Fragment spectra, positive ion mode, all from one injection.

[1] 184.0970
above 30% of base peak:
125.060 [C7H9O2+ (loss of C2H5NO)]	139.075 [C8H11O2+ (loss of CH3NO)]	184.097 [precursor]
10-30%:
166.086 [C9H12NO2+ (loss of H2O)]	167.070 [C9H11O3+ (loss of NH3)]
below 10%:
67.054 [C5H7+]	72.081 [C4H10N+]	79.054	81.070 [C6H9+]	83.049 [C5H7O+]	93.070 [C7H9+ (loss of C2H5NO3)]	97.065 [C6H9O+ (loss of C3H5NO2)]	101.035	111.080 [C7H11O+ (loss of C2H3NO2)]	114.092 [C6H12NO+ (loss of C3H2O2)]	121.065 [C8H9O+ (loss of CH5NO2)]	121.101	123.117	124.076 [C7H10NO+ (loss of C2H4O2)]	125.023 [C6H5O3+ (loss of C3H9N)]	140.079	141.055 [C7H9O3+ (loss of C2H5N)]	142.050 [C6H8NO3+ (loss of C3H6)]	142.086 [C7H12NO2+ (loss of C2H2O)]	149.096	157.086 [C8H13O3+ (loss of HCN)]	167.106	168.074
Best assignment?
Likely formula C9H13NO3 ([M+H]+, ion C9H14NO3+). Elutes at 10.1 min.
Possible structures for C9H13NO3 [M+H]+ (probability): 15% 3-Aipta, CC(=O)C1=C(O)C(C(C)C)NC1=O | 85% none of these

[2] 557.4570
above 30% of base peak:
67.054 [C5H7+]	81.070 [C6H9+]	95.086 [C7H11+]	109.101 [C8H13+]	329.211 [C21H29O3+]	557.454 [precursor]
10-30%:
69.070 [C5H9+]	83.086 [C6H11+]	93.070 [C7H9+]	97.101 [C7H13+]	105.070 [C8H9+]	107.085 [C8H11+]	119.086 [C9H11+]	121.101	123.117 [C9H15+]	133.101 [C10H13+]	135.117 [C10H15+]	137.133 [C10H17+]	141.055 [C7H9O3+]	145.101 [C11H13+]	147.117 [C11H15+]	159.117 [C12H15+]	187.148 [C14H19+]	189.164 [C14H21+]	247.133 [C15H19O3+]	279.232 [C18H31O2+]	311.201
below 10%:
293.190 [C21H25O+]
What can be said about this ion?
Ion formula C36H61O4+; adduct and structure open. Class: Fatty Acyls. Elutes at 10.1 min.

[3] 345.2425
above 30% of base peak:
95.049 [C6H7O+]	95.086 [C7H11+]	109.101 [C8H13+]	123.044 [C7H7O2+]	155.070 [C8H11O3+]	189.164 [C14H21+]	191.180 [C14H23+]	295.206 [C21H27O+ (loss of CH6O2)]	345.242 [precursor]
10-30%:
67.054 [C5H7+]	69.070 [C5H9+]	81.033 [C5H5O+]	81.070 [C6H9+]	93.070 [C7H9+]	107.086 [C8H11+]	119.086 [C9H11+]	121.101	125.060 [C7H9O2+]	135.117 [C10H15+]	141.055 [C7H9O3+]	145.101 [C11H13+]	147.117 [C11H15+]	175.112 [C12H15O+]	187.148 [C14H19+]	201.164 [C15H21+]	213.128 [C15H17O+]	313.217 [C21H29O2+ (loss of CH4O)]	327.232 [C22H31O2+ (loss of H2O)]
Identity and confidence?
Ion formula C22H33O3+; adduct and structure open. Class: Prenol lipids. Elutes at 10.1 min.

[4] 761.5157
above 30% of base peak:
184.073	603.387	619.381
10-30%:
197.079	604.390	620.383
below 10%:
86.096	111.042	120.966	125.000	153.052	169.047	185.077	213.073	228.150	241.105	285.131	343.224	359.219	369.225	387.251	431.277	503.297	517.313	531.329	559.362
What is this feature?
Unassigned. Elutes at 10.1 min.

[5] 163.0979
above 30% of base peak:
54.034 [C3H4N+]	81.045 [C4H5N2+ (loss of C4H6N2)]	82.053	122.071 [C6H8N3+ (loss of C2H3N)]	123.079 [C6H9N3+•]	163.098 [precursor]
10-30%:
121.064 [C6H7N3+•]	136.087 [C7H10N3+ (loss of HCN)]	140.082
below 10%:
80.037	95.060 [C5H7N2+ (loss of C3H4N2)]	98.071	105.034	107.086	120.056	123.055
Which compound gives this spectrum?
Ion formula C8H11N4+; adduct and structure open. Elutes at 10.1 min.

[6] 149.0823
above 30% of base peak:
67.029 [C3H3N2+ (loss of C4H6N2)]	149.082 [precursor]
10-30%:
105.034	107.060 [C6H7N2+ (loss of CH2N2)]	108.068 [C6H8N2+•]	122.071 [C6H8N3+ (loss of HCN)]
below 10%:
66.034 [C4H4N+ (loss of C3H5N3)]	68.033	68.050	70.041	93.070	103.054	107.086	108.056 [C5H6N3+ (loss of C2H3N)]	109.077 [C6H9N2+ (loss of CN2)]	110.084	121.065	140.082
Best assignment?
Ion formula C7H9N4+; adduct and structure open. Elutes at 10.1 min.

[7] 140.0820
above 30% of base peak:
98.071 [C4H8N3+ (loss of C2H2O)]	122.071 [C6H8N3+ (loss of H2O)]	140.082 [precursor]
10-30%:
58.029 [C2H4NO+ (loss of C4H6N2)]	99.055 [C4H7N2O+ (loss of C2H3N)]
below 10%:
56.050 [C3H6N+ (loss of C3H4N2O)]	57.045	71.060	81.045	81.070	82.065	95.060 [C5H7N2+ (loss of CH3NO)]	97.076	99.074	99.092	112.087	116.972	123.032	123.074	123.092
Best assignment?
Likely formula C6H9N3O ([M+H]+, ion C6H10N3O+). Elutes at 10.2 min.

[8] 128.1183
above 30% of base peak:
111.092 [C6H11N2+ (loss of NH3)]
10-30%:
70.065 [C4H8N+ (loss of C2H6N2)]	85.076 [C4H9N2+ (loss of C2H5N)]	128.118 [precursor]
below 10%:
58.065	59.061 [C2H7N2+ (loss of C4H7N)]	60.045	82.065	83.061	84.081	85.040	86.060	86.097	100.087	112.095
Best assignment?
Ion formula C6H14N3+; adduct and structure open. Elutes at 10.2 min.
Possible structures for C6H13N3 [M+H]+ (probability): 10% 2-(2-methyl-4,5-dihydroimidazol-1-yl)ethanamine, CC1=NCCN1CCN | 90% none of these

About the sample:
Organism: Alternaria
Mass spectrometer: Q Exactive
Study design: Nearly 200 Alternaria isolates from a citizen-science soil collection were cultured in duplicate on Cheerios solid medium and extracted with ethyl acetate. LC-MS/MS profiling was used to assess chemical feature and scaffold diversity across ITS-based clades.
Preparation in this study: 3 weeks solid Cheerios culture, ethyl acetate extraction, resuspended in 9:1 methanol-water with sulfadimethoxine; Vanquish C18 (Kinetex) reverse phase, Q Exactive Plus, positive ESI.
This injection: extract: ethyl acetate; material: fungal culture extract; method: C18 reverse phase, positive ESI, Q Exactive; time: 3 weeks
Project: Chemical and Genetic Fungal Diversity
